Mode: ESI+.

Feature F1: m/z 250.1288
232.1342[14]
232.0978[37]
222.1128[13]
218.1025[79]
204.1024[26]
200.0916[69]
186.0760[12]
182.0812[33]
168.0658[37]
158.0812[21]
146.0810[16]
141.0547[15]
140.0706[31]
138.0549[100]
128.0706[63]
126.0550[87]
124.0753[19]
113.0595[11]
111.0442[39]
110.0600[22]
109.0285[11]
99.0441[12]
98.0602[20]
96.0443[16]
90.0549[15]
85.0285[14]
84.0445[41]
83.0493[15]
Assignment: C10H20NO6+; most likely C10H19NO6 as [M+H]+. No structure assigned. It comes off at 1.2 min.
Peak formulas, by exact mass: m/z 218.1025 C9H16NO5+ (CH4O lost) | m/z 200.0916 C9H14NO4+ (CH6O2 lost) | m/z 186.0760 C8H12NO4+ (C2H8O2 lost) | m/z 182.0812 C9H12NO3+ (CH8O3 lost) | m/z 168.0658 C8H10NO3+ (C2H10O3 lost) | m/z 158.0812 C7H12NO3+ (C3H8O3 lost) | m/z 146.0810 C6H12NO3+ | m/z 141.0547 C7H9O3+ | m/z 140.0706 C7H10NO2+ | m/z 138.0549 C7H8NO2+ | m/z 128.0706 C6H10NO2+ | m/z 126.0550 C6H8NO2+ | m/z 124.0753 C7H10NO+ | m/z 113.0595 C6H9O2+ | m/z 111.0442 C6H7O2+ | m/z 110.0600 C6H8NO+ | m/z 109.0285 C6H5O2+ | m/z 99.0441 C5H7O2+ | m/z 98.0602 C5H8NO+ | m/z 96.0443 C5H6NO+ | m/z 90.0549 C3H8NO2+ | m/z 85.0285 C4H5O2+ | m/z 84.0445 C4H6NO+ | m/z 83.0493 C5H7O+

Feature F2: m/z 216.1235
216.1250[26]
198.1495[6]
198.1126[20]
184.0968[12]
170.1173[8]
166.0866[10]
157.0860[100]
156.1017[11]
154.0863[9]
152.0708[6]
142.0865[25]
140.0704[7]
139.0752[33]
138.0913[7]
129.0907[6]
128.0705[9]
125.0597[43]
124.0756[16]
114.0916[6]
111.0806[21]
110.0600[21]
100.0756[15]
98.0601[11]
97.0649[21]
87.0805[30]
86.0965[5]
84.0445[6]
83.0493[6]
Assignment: C10H18NO4+; most likely C10H17NO4 as [M+H]+. No structure assigned. It comes off at 1.2 min.
Peak formulas, by exact mass: m/z 216.1250 C10H18NO4+ precursor | m/z 198.1126 C10H16NO3+ (H2O lost) | m/z 184.0968 C9H14NO3+ (CH4O lost) | m/z 170.1173 C9H16NO2+ (CH2O2 lost) | m/z 166.0866 C9H12NO2+ (CH6O2 lost) | m/z 157.0860 C8H13O3+ (C2H5NO lost) | m/z 156.1017 C8H14NO2+ (C2H4O2 lost) | m/z 154.0863 C8H12NO2+ (C2H6O2 lost) | m/z 152.0708 C8H10NO2+ (C2H8O2 lost) | m/z 142.0865 C7H12NO2+ (C3H6O2 lost) | m/z 140.0704 C7H10NO2+ (C3H8O2 lost) | m/z 139.0752 C8H11O2+ (C2H7NO2 lost) | m/z 138.0913 C8H12NO+ (C2H6O3 lost) | m/z 129.0907 C7H13O2+ (C3H5NO2 lost) | m/z 128.0705 C6H10NO2+ (C4H8O2 lost) | m/z 125.0597 C7H9O2+ (C3H9NO2 lost) | m/z 124.0756 C7H10NO+ (C3H8O3 lost) | m/z 114.0916 C6H12NO+ | m/z 111.0806 C7H11O+ | m/z 110.0600 C6H8NO+ | m/z 100.0756 C5H10NO+ | m/z 98.0601 C5H8NO+ | m/z 97.0649 C6H9O+ | m/z 87.0805 C5H11O+ | m/z 86.0965 C5H12N+ | m/z 84.0445 C4H6NO+ | m/z 83.0493 C5H7O+

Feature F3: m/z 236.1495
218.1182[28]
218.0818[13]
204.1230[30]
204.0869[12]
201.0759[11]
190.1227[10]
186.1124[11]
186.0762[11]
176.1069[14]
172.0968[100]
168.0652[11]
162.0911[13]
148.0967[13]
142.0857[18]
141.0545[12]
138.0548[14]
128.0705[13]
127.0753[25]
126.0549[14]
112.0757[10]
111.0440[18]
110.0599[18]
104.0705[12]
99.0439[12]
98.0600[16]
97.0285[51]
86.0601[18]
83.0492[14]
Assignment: Ion formula probably C10H22NO5+. It comes off at 1.2 min.
Peak formulas, by exact mass: m/z 204.1230 C9H18NO4+ (CH4O lost) | m/z 186.1124 C9H16NO3+ (CH6O2 lost) | m/z 172.0968 C8H14NO3+ (C2H8O2 lost) | m/z 148.0967 C6H14NO3+ (C4H8O2 lost) | m/z 142.0857 C7H12NO2+ (C3H10O3 lost) | m/z 141.0545 C7H9O3+ (C3H13NO2 lost) | m/z 138.0548 C7H8NO2+ (C3H14O3 lost) | m/z 128.0705 C6H10NO2+ | m/z 127.0753 C7H11O2+ | m/z 126.0549 C6H8NO2+ | m/z 112.0757 C6H10NO+ | m/z 111.0440 C6H7O2+ | m/z 110.0599 C6H8NO+ | m/z 104.0705 C4H10NO2+ | m/z 99.0439 C5H7O2+ | m/z 98.0600 C5H8NO+ | m/z 97.0285 C5H5O2+ | m/z 86.0601 C4H8NO+ | m/z 83.0492 C5H7O+

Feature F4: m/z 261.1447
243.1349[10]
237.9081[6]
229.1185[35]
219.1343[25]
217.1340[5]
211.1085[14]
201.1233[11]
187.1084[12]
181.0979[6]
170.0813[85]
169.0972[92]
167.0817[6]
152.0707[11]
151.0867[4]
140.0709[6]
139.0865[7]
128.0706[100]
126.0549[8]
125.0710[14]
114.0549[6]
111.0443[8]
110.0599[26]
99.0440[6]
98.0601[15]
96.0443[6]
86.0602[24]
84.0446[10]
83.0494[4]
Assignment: C11H21N2O5+; most likely C11H20N2O5 as [M+H]+. No structure assigned. It comes off at 1.3 min.
Peak formulas, by exact mass: m/z 243.1349 C11H19N2O4+ (H2O lost) | m/z 229.1185 C10H17N2O4+ (CH4O lost) | m/z 219.1343 C9H19N2O4+ (C2H2O lost) | m/z 211.1085 C10H15N2O3+ (CH6O2 lost) | m/z 201.1233 C9H17N2O3+ (C2H4O2 lost) | m/z 187.1084 C8H15N2O3+ (C3H6O2 lost) | m/z 181.0979 C9H13N2O2+ (C2H8O3 lost) | m/z 170.0813 C8H12NO3+ (C3H9NO2 lost) | m/z 169.0972 C8H13N2O2+ (C3H8O3 lost) | m/z 167.0817 C8H11N2O2+ (C3H10O3 lost) | m/z 152.0707 C8H10NO2+ | m/z 151.0867 C8H11N2O+ | m/z 140.0709 C7H10NO2+ | m/z 139.0865 C7H11N2O+ | m/z 128.0706 C6H10NO2+ | m/z 126.0549 C6H8NO2+ | m/z 125.0710 C6H9N2O+ | m/z 114.0549 C5H8NO2+ | m/z 111.0443 C6H7O2+ | m/z 110.0599 C6H8NO+ | m/z 99.0440 C5H7O2+ | m/z 98.0601 C5H8NO+ | m/z 96.0443 C5H6NO+ | m/z 86.0602 C4H8NO+ | m/z 84.0446 C4H6NO+ | m/z 83.0494 C5H7O+

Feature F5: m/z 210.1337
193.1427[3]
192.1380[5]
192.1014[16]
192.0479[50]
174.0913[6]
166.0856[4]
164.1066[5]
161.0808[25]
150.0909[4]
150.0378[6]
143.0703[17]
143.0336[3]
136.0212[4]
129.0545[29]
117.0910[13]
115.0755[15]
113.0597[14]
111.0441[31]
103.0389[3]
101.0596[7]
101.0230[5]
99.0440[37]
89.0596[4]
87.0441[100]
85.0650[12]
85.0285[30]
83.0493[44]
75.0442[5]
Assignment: C8H20NO5+; most likely C8H16O5 as [M+NH4]+. No structure assigned. Likely class: Organooxygen compounds. It comes off at 1.3 min.
Peak formulas, by exact mass: m/z 161.0808 C7H13O4+ (CH7NO lost) | m/z 143.0703 C7H11O3+ (CH9NO2 lost) | m/z 129.0545 C6H9O3+ (C2H11NO2 lost) | m/z 117.0910 C6H13O2+ (C2H7NO3 lost) | m/z 115.0755 C6H11O2+ (C2H9NO3 lost) | m/z 113.0597 C6H9O2+ (C2H11NO3 lost) | m/z 111.0441 C6H7O2+ (C2H13NO3 lost) | m/z 101.0596 C5H9O2+ | m/z 101.0230 C4H5O3+ | m/z 99.0440 C5H7O2+ | m/z 87.0441 C4H7O2+ | m/z 85.0650 C5H9O+ | m/z 85.0285 C4H5O2+ | m/z 83.0493 C5H7O+ | m/z 75.0442 C3H7O2+

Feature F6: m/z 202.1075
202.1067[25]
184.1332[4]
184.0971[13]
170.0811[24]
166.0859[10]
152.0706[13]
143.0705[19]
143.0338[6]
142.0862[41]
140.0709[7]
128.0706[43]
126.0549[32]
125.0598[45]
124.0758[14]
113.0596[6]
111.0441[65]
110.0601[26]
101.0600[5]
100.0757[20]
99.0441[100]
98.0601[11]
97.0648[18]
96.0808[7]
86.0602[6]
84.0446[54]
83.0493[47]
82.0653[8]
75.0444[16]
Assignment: Ion formula C9H16NO4+; adduct and structure open. May be an in-source fragment. It comes off at 1.4 min.
Peak formulas, by exact mass: m/z 202.1067 C9H16NO4+ precursor | m/z 184.0971 C9H14NO3+ (H2O lost) | m/z 170.0811 C8H12NO3+ (CH4O lost) | m/z 166.0859 C9H12NO2+ (2 H2O lost) | m/z 152.0706 C8H10NO2+ (CH6O2 lost) | m/z 143.0705 C7H11O3+ (C2H5NO lost) | m/z 143.0338 C6H7O4+ (C3H9N lost) | m/z 142.0862 C7H12NO2+ (C2H4O2 lost) | m/z 140.0709 C7H10NO2+ (C2H6O2 lost) | m/z 128.0706 C6H10NO2+ (C3H6O2 lost) | m/z 126.0549 C6H8NO2+ (C3H8O2 lost) | m/z 125.0598 C7H9O2+ (C2H7NO2 lost) | m/z 124.0758 C7H10NO+ (C2H6O3 lost) | m/z 113.0596 C6H9O2+ (C3H7NO2 lost) | m/z 111.0441 C6H7O2+ (C3H9NO2 lost) | m/z 110.0601 C6H8NO+ (C3H8O3 lost) | m/z 101.0600 C5H9O2+ | m/z 100.0757 C5H10NO+ | m/z 99.0441 C5H7O2+ | m/z 98.0601 C5H8NO+ | m/z 97.0648 C6H9O+ | m/z 96.0808 C6H10N+ | m/z 86.0602 C4H8NO+ | m/z 84.0446 C4H6NO+ | m/z 83.0493 C5H7O+ | m/z 82.0653 C5H8N+ | m/z 75.0444 C3H7O2+

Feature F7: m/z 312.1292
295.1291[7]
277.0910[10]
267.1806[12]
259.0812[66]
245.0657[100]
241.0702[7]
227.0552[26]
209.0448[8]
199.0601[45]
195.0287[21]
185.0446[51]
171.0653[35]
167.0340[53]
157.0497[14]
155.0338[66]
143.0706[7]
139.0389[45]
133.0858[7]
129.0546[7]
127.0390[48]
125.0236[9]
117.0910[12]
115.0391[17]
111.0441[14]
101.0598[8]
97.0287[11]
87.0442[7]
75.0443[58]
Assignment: C11H22NO9+; most likely C11H18O9 as [M+NH4]+. No structure assigned. It comes off at 1.4 min.
Peak formulas, by exact mass: m/z 277.0910 C11H17O8+ (H2O + NH3 lost) | m/z 259.0812 C11H15O7+ (2 H2O + NH3 lost) | m/z 245.0657 C10H13O7+ (CH9NO2 lost) | m/z 241.0702 C11H13O6+ (H9NO3 lost) | m/z 227.0552 C10H11O6+ (CH11NO3 lost) | m/z 209.0448 C10H9O5+ | m/z 199.0601 C9H11O5+ | m/z 195.0287 C9H7O5+ | m/z 185.0446 C8H9O5+ | m/z 171.0653 C8H11O4+ | m/z 167.0340 C8H7O4+ | m/z 157.0497 C7H9O4+ | m/z 155.0338 C7H7O4+ | m/z 143.0706 C7H11O3+ | m/z 139.0389 C7H7O3+ | m/z 133.0858 C6H13O3+ | m/z 129.0546 C6H9O3+ | m/z 127.0390 C6H7O3+ | m/z 125.0236 C6H5O3+ | m/z 117.0910 C6H13O2+ | m/z 115.0391 C5H7O3+ | m/z 111.0441 C6H7O2+ | m/z 101.0598 C5H9O2+ | m/z 97.0287 C5H5O2+ | m/z 87.0442 C4H7O2+ | m/z 75.0443 C3H7O2+

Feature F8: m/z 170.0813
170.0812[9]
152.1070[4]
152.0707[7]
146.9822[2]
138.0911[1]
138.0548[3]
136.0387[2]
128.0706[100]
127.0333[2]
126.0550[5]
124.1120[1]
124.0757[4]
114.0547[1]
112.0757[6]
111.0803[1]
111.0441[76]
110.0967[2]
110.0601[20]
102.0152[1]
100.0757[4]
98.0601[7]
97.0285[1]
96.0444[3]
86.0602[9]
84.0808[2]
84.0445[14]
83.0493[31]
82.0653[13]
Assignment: Ion formula C8H12NO3+; adduct and structure open. May be an in-source fragment. It comes off at 1.5 min.
Peak formulas, by exact mass: m/z 170.0812 C8H12NO3+ precursor | m/z 152.0707 C8H10NO2+ (H2O lost) | m/z 128.0706 C6H10NO2+ (C2H2O lost) | m/z 126.0550 C6H8NO2+ (C2H4O lost) | m/z 124.0757 C7H10NO+ (CH2O2 lost) | m/z 112.0757 C6H10NO+ (C2H2O2 lost) | m/z 111.0441 C6H7O2+ (C2H5NO lost) | m/z 110.0601 C6H8NO+ (C2H4O2 lost) | m/z 100.0757 C5H10NO+ (C3H2O2 lost) | m/z 98.0601 C5H8NO+ (C3H4O2 lost) | m/z 86.0602 C4H8NO+ (C4H4O2 lost) | m/z 84.0445 C4H6NO+ (C4H6O2 lost) | m/z 83.0493 C5H7O+ (C3H5NO2 lost) | m/z 82.0653 C5H8N+ (C3H4O3 lost)

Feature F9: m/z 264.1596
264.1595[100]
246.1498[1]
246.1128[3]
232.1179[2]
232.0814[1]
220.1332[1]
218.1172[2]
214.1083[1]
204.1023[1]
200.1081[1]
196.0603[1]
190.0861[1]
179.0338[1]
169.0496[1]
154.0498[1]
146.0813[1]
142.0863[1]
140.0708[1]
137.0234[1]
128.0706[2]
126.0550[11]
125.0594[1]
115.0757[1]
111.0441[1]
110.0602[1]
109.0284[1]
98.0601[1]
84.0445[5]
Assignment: Ion formula C15H22NO3+; adduct and structure open. It comes off at 1.5 min.
Peak formulas, by exact mass: m/z 264.1595 C15H22NO3+ precursor | m/z 246.1498 C15H20NO2+ (H2O lost) | m/z 220.1332 C13H18NO2+ (C2H4O lost) | m/z 218.1172 C13H16NO2+ (C2H6O lost) | m/z 204.1023 C12H14NO2+ (C3H8O lost) | m/z 190.0861 C11H12NO2+ (C4H10O lost) | m/z 154.0498 C7H8NO3+ | m/z 146.0813 C6H12NO3+ | m/z 142.0863 C7H12NO2+ | m/z 140.0708 C7H10NO2+ | m/z 137.0234 C7H5O3+ | m/z 128.0706 C6H10NO2+ | m/z 126.0550 C6H8NO2+ | m/z 125.0594 C7H9O2+ | m/z 115.0757 C6H11O2+ | m/z 111.0441 C6H7O2+ | m/z 110.0602 C6H8NO+ | m/z 109.0284 C6H5O2+ | m/z 98.0601 C5H8NO+ | m/z 84.0445 C4H6NO+

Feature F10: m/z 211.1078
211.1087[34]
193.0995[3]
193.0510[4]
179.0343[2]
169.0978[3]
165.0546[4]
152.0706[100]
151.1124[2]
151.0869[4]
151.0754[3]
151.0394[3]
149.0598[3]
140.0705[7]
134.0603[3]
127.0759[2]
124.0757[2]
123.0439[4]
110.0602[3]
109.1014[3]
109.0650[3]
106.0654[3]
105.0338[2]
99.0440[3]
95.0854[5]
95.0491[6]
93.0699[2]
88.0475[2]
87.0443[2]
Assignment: C10H15N2O3+; most likely C10H14N2O3 as [M+H]+. No structure assigned. It comes off at 1.6 min.
Peak formulas, by exact mass: m/z 211.1087 C10H15N2O3+ precursor | m/z 165.0546 C9H9O3+ (CH6N2 lost) | m/z 152.0706 C8H10NO2+ (C2H5NO lost) | m/z 151.0869 C8H11N2O+ (C2H4O2 lost) | m/z 140.0705 C7H10NO2+ (C3H5NO lost) | m/z 95.0854 C7H11+ | m/z 95.0491 C6H7O+

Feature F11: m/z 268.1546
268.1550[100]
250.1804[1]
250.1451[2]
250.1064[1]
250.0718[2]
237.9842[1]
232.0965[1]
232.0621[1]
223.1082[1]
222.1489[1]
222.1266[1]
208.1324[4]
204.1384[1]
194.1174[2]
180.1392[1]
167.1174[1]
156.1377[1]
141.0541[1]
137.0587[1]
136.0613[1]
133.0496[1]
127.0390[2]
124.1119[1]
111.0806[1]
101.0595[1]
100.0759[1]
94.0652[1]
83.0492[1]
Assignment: Ion formula C14H22NO4+; adduct and structure open. It comes off at 1.6 min.
Peak formulas, by exact mass: m/z 268.1550 C14H22NO4+ precursor | m/z 222.1489 C13H20NO2+ (CH2O2 lost) | m/z 208.1324 C12H18NO2+ (C2H4O2 lost) | m/z 204.1384 C13H18NO+ (CH2O2 + H2O lost) | m/z 194.1174 C11H16NO2+ (C3H6O2 lost) | m/z 180.1392 C11H18NO+ (C3H4O3 lost) | m/z 156.1377 C9H18NO+ | m/z 141.0541 C7H9O3+ | m/z 136.0613 C4H10NO4+ | m/z 133.0496 C5H9O4+ | m/z 127.0390 C6H7O3+ | m/z 124.1119 C8H14N+ | m/z 111.0806 C7H11O+ | m/z 101.0595 C5H9O2+ | m/z 100.0759 C5H10NO+ | m/z 94.0652 C6H8N+ | m/z 83.0492 C5H7O+

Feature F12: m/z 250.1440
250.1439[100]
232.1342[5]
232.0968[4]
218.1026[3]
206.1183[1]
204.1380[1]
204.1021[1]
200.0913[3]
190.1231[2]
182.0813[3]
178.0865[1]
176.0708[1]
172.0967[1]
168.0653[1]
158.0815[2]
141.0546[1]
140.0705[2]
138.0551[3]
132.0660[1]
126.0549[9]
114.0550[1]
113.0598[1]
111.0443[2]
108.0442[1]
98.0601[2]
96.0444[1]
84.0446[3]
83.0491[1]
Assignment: Ion formula C14H20NO3+; adduct and structure open. It comes off at 1.6 min.
Peak formulas, by exact mass: m/z 250.1439 C14H20NO3+ precursor | m/z 232.1342 C14H18NO2+ (H2O lost) | m/z 206.1183 C12H16NO2+ (C2H4O lost) | m/z 204.1380 C13H18NO+ (CH2O2 lost) | m/z 204.1021 C12H14NO2+ (C2H6O lost) | m/z 190.1231 C12H16NO+ (C2H4O2 lost) | m/z 182.0813 C9H12NO3+ (C5H8 lost) | m/z 178.0865 C10H12NO2+ (C4H8O lost) | m/z 176.0708 C10H10NO2+ (C4H10O lost) | m/z 172.0967 C8H14NO3+ (C6H6 lost) | m/z 168.0653 C8H10NO3+ (C6H10 lost) | m/z 158.0815 C7H12NO3+ (C7H8 lost) | m/z 141.0546 C7H9O3+ | m/z 140.0705 C7H10NO2+ | m/z 138.0551 C7H8NO2+ | m/z 132.0660 C5H10NO3+ | m/z 126.0549 C6H8NO2+ | m/z 114.0550 C5H8NO2+ | m/z 113.0598 C6H9O2+ | m/z 111.0443 C6H7O2+ | m/z 108.0442 C6H6NO+ | m/z 98.0601 C5H8NO+ | m/z 96.0444 C5H6NO+ | m/z 84.0446 C4H6NO+ | m/z 83.0491 C5H7O+

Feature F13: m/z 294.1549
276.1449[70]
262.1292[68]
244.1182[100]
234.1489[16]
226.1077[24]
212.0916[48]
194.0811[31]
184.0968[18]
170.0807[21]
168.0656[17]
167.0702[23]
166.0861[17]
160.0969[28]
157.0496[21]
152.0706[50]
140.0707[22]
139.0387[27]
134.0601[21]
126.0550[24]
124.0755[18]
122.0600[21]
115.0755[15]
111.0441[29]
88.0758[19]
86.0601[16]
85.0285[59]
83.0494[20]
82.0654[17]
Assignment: C12H24NO7+; most likely C12H23NO7 as [M+H]+. No structure assigned. It comes off at 1.6 min.
Peak formulas, by exact mass: m/z 276.1449 C12H22NO6+ (H2O lost) | m/z 262.1292 C11H20NO6+ (CH4O lost) | m/z 244.1182 C11H18NO5+ (CH6O2 lost) | m/z 226.1077 C11H16NO4+ (CH8O3 lost) | m/z 212.0916 C10H14NO4+ (C2H10O3 lost) | m/z 194.0811 C10H12NO3+ | m/z 184.0968 C9H14NO3+ | m/z 167.0702 C9H11O3+ | m/z 166.0861 C9H12NO2+ | m/z 160.0969 C7H14NO3+ | m/z 157.0496 C7H9O4+ | m/z 152.0706 C8H10NO2+ | m/z 140.0707 C7H10NO2+ | m/z 139.0387 C7H7O3+ | m/z 134.0601 C8H8NO+ | m/z 126.0550 C6H8NO2+ | m/z 124.0755 C7H10NO+ | m/z 122.0600 C7H8NO+ | m/z 115.0755 C6H11O2+ | m/z 111.0441 C6H7O2+ | m/z 88.0758 C4H10NO+ | m/z 86.0601 C4H8NO+ | m/z 85.0285 C4H5O2+ | m/z 83.0494 C5H7O+ | m/z 82.0654 C5H8N+

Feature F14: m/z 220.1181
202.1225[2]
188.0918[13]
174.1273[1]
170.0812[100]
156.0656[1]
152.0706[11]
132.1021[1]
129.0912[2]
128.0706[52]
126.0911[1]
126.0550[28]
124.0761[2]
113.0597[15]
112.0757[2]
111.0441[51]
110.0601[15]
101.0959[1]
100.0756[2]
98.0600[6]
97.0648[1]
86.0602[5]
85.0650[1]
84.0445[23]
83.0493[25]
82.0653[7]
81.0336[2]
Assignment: Ion formula C9H18NO5+; adduct and structure open. It comes off at 1.8 min.
Peak formulas, by exact mass: m/z 188.0918 C8H14NO4+ (CH4O lost) | m/z 170.0812 C8H12NO3+ (CH6O2 lost) | m/z 152.0706 C8H10NO2+ (CH8O3 lost) | m/z 128.0706 C6H10NO2+ (C3H8O3 lost) | m/z 126.0550 C6H8NO2+ (C3H10O3 lost) | m/z 113.0597 C6H9O2+ | m/z 111.0441 C6H7O2+ | m/z 110.0601 C6H8NO+ | m/z 98.0600 C5H8NO+ | m/z 86.0602 C4H8NO+ | m/z 84.0445 C4H6NO+ | m/z 83.0493 C5H7O+ | m/z 82.0653 C5H8N+

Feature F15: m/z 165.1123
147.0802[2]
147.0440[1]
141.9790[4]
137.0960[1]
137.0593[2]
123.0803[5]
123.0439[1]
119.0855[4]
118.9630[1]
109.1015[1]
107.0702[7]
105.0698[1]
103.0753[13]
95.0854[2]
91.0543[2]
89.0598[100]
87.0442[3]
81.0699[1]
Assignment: C7H17O4+; most likely C7H16O4 as [M+H]+. No structure assigned. It comes off at 1.9 min.
Peak formulas, by exact mass: m/z 107.0702 C4H11O3+ (C3H6O lost) | m/z 103.0753 C5H11O2+ (C2H6O2 lost) | m/z 89.0598 C4H9O2+ (C3H8O2 lost)

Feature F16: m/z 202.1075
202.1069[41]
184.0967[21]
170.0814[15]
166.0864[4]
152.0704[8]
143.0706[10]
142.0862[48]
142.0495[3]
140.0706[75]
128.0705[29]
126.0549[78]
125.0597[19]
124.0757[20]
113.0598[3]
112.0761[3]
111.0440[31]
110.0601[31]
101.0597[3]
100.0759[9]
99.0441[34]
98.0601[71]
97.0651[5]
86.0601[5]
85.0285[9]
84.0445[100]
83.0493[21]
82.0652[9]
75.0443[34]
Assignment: Ion formula C9H16NO4+; adduct and structure open. It comes off at 1.9 min.
Peak formulas, by exact mass: m/z 202.1069 C9H16NO4+ precursor | m/z 184.0967 C9H14NO3+ (H2O lost) | m/z 170.0814 C8H12NO3+ (CH4O lost) | m/z 152.0704 C8H10NO2+ (CH6O2 lost) | m/z 143.0706 C7H11O3+ (C2H5NO lost) | m/z 142.0862 C7H12NO2+ (C2H4O2 lost) | m/z 140.0706 C7H10NO2+ (C2H6O2 lost) | m/z 128.0705 C6H10NO2+ (C3H6O2 lost) | m/z 126.0549 C6H8NO2+ (C3H8O2 lost) | m/z 125.0597 C7H9O2+ (C2H7NO2 lost) | m/z 124.0757 C7H10NO+ (C2H6O3 lost) | m/z 111.0440 C6H7O2+ (C3H9NO2 lost) | m/z 110.0601 C6H8NO+ (C3H8O3 lost) | m/z 100.0759 C5H10NO+ | m/z 99.0441 C5H7O2+ | m/z 98.0601 C5H8NO+ | m/z 97.0651 C6H9O+ | m/z 86.0601 C4H8NO+ | m/z 85.0285 C4H5O2+ | m/z 84.0445 C4H6NO+ | m/z 83.0493 C5H7O+ | m/z 82.0652 C5H8N+ | m/z 75.0443 C3H7O2+

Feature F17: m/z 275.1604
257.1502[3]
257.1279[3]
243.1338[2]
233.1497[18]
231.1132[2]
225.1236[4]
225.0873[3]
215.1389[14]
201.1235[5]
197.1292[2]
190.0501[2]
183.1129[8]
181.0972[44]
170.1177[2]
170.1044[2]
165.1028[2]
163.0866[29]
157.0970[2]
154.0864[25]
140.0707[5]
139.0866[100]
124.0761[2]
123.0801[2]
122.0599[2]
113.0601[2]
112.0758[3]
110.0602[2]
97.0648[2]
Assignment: Ion formula C12H23N2O5+; adduct and structure open. It comes off at 1.9 min.
Peak formulas, by exact mass: m/z 233.1497 C10H21N2O4+ (C2H2O lost) | m/z 215.1389 C10H19N2O3+ (C2H4O2 lost) | m/z 201.1235 C9H17N2O3+ (C3H6O2 lost) | m/z 183.1129 C9H15N2O2+ (C3H8O3 lost) | m/z 181.0972 C9H13N2O2+ (C3H10O3 lost) | m/z 163.0866 C9H11N2O+ | m/z 154.0864 C8H12NO2+ | m/z 140.0707 C7H10NO2+ | m/z 139.0866 C7H11N2O+

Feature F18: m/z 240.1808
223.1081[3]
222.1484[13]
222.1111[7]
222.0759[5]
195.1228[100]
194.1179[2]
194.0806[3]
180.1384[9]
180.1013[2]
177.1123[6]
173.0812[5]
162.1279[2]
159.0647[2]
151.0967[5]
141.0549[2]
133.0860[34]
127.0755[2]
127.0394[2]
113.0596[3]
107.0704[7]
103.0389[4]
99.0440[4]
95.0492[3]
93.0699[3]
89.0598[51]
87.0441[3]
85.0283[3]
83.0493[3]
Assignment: C10H26NO5+; most likely C10H22O5 as [M+NH4]+. No structure assigned. Likely class: Organooxygen compounds. It comes off at 1.9 min.
Peak formulas, by exact mass: m/z 195.1228 C8H19O5+ (C2H7N lost) | m/z 177.1123 C8H17O4+ (C2H9NO lost) | m/z 151.0967 C6H15O4+ (C4H11NO lost) | m/z 107.0704 C4H11O3+ | m/z 99.0440 C5H7O2+ | m/z 89.0598 C4H9O2+
Possible structures for C10H22O5 [M+NH4]+ (probability): 0.43 3,6,9,12-Tetraoxatetradecan-1-ol, CCOCCOCCOCCOCCO | 0.57 other

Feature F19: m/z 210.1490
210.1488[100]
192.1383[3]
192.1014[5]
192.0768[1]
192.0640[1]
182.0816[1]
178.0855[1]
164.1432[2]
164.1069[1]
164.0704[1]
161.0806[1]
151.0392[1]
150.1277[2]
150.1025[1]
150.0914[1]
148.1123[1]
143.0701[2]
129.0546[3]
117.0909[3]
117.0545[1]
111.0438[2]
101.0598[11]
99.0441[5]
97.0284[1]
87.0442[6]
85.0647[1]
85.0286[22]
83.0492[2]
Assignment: Ion formula C12H20NO2+; adduct and structure open. It comes off at 2.0 min.
Peak formulas, by exact mass: m/z 210.1488 C12H20NO2+ precursor | m/z 192.1383 C12H18NO+ (H2O lost) | m/z 164.1432 C11H18N+ (CH2O2 lost) | m/z 164.1069 C10H14NO+ (C2H6O lost) | m/z 150.1277 C10H16N+ (C2H4O2 lost) | m/z 150.0914 C9H12NO+ (C3H8O lost) | m/z 148.1123 C10H14N+ (C2H6O2 lost) | m/z 117.0909 C6H13O2+ (C6H7N lost) | m/z 111.0438 C6H7O2+ (C6H13N lost) | m/z 101.0598 C5H9O2+ | m/z 99.0441 C5H7O2+ | m/z 97.0284 C5H5O2+ | m/z 87.0442 C4H7O2+ | m/z 85.0286 C4H5O2+ | m/z 83.0492 C5H7O+

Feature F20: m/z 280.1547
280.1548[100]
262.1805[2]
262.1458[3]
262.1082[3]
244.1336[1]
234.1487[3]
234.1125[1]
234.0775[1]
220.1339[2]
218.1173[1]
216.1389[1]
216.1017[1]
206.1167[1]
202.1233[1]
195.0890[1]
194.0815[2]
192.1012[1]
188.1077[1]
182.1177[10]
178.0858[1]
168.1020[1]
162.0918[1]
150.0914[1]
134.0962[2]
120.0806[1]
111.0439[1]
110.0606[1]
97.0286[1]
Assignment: Ion formula C15H22NO4+; adduct and structure open. It comes off at 2.0 min.
Peak formulas, by exact mass: m/z 280.1548 C15H22NO4+ precursor | m/z 244.1336 C15H18NO2+ (2 H2O lost) | m/z 234.1487 C14H20NO2+ (CH2O2 lost) | m/z 234.1125 C13H16NO3+ (C2H6O lost) | m/z 220.1339 C13H18NO2+ (C2H4O2 lost) | m/z 218.1173 C13H16NO2+ (C2H6O2 lost) | m/z 216.1389 C14H18NO+ (CH2O2 + H2O lost) | m/z 216.1017 C13H14NO2+ (C2H8O2 lost) | m/z 206.1167 C12H16NO2+ (C3H6O2 lost) | m/z 202.1233 C13H16NO+ (C2H6O3 lost) | m/z 195.0890 C10H13NO3+• | m/z 194.0815 C10H12NO3+ (C5H10O lost) | m/z 192.1012 C11H14NO2+ (C4H8O2 lost) | m/z 188.1077 C12H14NO+ (C3H8O3 lost) | m/z 182.1177 C10H16NO2+ (C5H6O2 lost) | m/z 178.0858 C10H12NO2+ | m/z 168.1020 C9H14NO2+ | m/z 162.0918 C10H12NO+ | m/z 150.0914 C9H12NO+ | m/z 134.0962 C9H12N+ | m/z 120.0806 C8H10N+ | m/z 111.0439 C6H7O2+ | m/z 110.0606 C6H8NO+ | m/z 97.0286 C5H5O2+

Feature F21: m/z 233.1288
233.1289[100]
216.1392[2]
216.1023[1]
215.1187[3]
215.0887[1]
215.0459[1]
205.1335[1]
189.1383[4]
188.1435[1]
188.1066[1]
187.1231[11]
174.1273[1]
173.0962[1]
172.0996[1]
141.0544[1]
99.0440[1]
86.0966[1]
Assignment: C13H17N2O2+; most likely C13H16N2O2 as [M+H]+. No structure assigned. It comes off at 2.1 min.
Peak formulas, by exact mass: m/z 233.1289 C13H17N2O2+ precursor | m/z 216.1023 C13H14NO2+ (NH3 lost) | m/z 215.1187 C13H15N2O+ (H2O lost) | m/z 205.1335 C12H17N2O+ (CO lost) | m/z 189.1383 C12H17N2+ (CO2 lost) | m/z 188.1066 C12H14NO+ (CH3NO lost) | m/z 187.1231 C12H15N2+ (CH2O2 lost) | m/z 174.1273 C12H16N+ (CHNO2 lost) | m/z 173.0962 C12H13O+ (CH4N2O lost) | m/z 99.0440 C5H7O2+ | m/z 86.0966 C5H12N+

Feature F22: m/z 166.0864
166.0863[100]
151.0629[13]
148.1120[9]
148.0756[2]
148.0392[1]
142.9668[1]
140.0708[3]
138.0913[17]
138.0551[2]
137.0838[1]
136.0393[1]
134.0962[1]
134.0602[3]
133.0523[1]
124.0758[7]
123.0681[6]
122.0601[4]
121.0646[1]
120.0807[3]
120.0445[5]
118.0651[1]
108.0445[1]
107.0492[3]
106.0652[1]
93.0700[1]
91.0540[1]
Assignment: Ion formula C9H12NO2+; adduct and structure open. It comes off at 2.1 min.
Peak formulas, by exact mass: m/z 166.0863 C9H12NO2+ precursor | m/z 151.0629 C8H9NO2+• | m/z 148.0756 C9H10NO+ (H2O lost) | m/z 140.0708 C7H10NO2+ (C2H2 lost) | m/z 138.0913 C8H12NO+ (CO lost) | m/z 138.0551 C7H8NO2+ (C2H4 lost) | m/z 134.0602 C8H8NO+ (CH4O lost) | m/z 124.0758 C7H10NO+ (C2H2O lost) | m/z 123.0681 C7H9NO+• | m/z 122.0601 C7H8NO+ (C2H4O lost) | m/z 121.0646 C8H9O+ (CH3NO lost) | m/z 120.0807 C8H10N+ (CH2O2 lost) | m/z 120.0445 C7H6NO+ (C2H6O lost) | m/z 118.0651 C8H8N+ (CH4O2 lost) | m/z 108.0445 C6H6NO+ (C3H6O lost) | m/z 107.0492 C7H7O+ (C2H5NO lost) | m/z 106.0652 C7H8N+ (C2H4O2 lost) | m/z 93.0700 C7H9+ (C2H3NO2 lost) | m/z 91.0540 C7H7+ (C2H5NO2 lost)

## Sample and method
Source given for the study: environmental samples
MS platform: Q Exactive
Preparation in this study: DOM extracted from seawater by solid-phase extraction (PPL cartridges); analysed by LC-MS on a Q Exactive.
Method: Q Exactive LC-MS
Setting: coral reef
Extract: solid-phase extraction (PPL)
Material: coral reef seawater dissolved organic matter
Project: DOM - Curacao Coral Reef
